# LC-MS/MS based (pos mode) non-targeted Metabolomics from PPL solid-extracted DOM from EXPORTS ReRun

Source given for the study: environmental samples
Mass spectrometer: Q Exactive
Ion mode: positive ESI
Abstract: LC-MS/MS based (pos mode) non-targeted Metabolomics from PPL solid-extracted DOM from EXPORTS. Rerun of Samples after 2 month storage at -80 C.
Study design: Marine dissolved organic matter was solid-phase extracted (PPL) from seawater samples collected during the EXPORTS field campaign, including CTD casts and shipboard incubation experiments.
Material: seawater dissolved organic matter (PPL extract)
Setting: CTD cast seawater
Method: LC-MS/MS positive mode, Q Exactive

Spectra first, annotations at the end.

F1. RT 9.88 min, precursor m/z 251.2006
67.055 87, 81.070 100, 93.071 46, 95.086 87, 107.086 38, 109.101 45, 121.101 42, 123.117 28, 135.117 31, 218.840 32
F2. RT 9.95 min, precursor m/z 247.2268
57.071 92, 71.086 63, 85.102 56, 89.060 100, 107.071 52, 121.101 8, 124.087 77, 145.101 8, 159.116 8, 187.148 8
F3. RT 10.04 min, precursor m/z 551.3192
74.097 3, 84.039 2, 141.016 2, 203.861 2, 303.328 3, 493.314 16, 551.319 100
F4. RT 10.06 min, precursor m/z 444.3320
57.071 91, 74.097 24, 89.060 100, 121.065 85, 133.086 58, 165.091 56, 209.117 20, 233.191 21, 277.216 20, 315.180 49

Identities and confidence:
F1 (251.2006): Composition C16H27O2+; not identified further. Class: Fatty Acyls.
Peak formulas, by exact mass: 67.055: C5H7+; 81.070: C6H9+; 93.071: C7H9+; 95.086: C7H11+; 107.086: C8H11+; 109.101: C8H13+; 121.101: C9H13+; 123.117: C9H15+; 135.117: C10H15+
F2 (247.2268): Ion C14H31O3+, likely [M+H]+ of C14H30O3; structure open.
Possible structures for C14H30O3 [M+H]+ (probability): 41% 2-(2-decoxyethoxy)ethanol, CCCCCCCCCCOCCOCCO; 59% none of these
Peak formulas, by exact mass: 57.071: C4H9+; 71.086: C5H11+; 85.102: C6H13+; 107.071: C4H11O3+; 121.101: C9H13+
F3 (551.3192): Ion C28H48NaO9+, likely [M+Na]+ of C28H48O9; structure open. Another ion of the same compound would help confirm this.
Peak formulas, by exact mass: 141.016: C4H6NaO4+; 493.314: C26H46NaO7+; 551.319: C28H48NaO9+ (precursor)
F4 (444.3320): Composition C24H46NO6+; not identified further. Class: Benzene and substituted derivatives.
Peak formulas, by exact mass: 57.071: C4H9+; 121.065: C8H9O+; 165.091: C10H13O2+; 209.117: C12H17O3+; 233.191: C16H25O+; 315.180: C16H27O6+
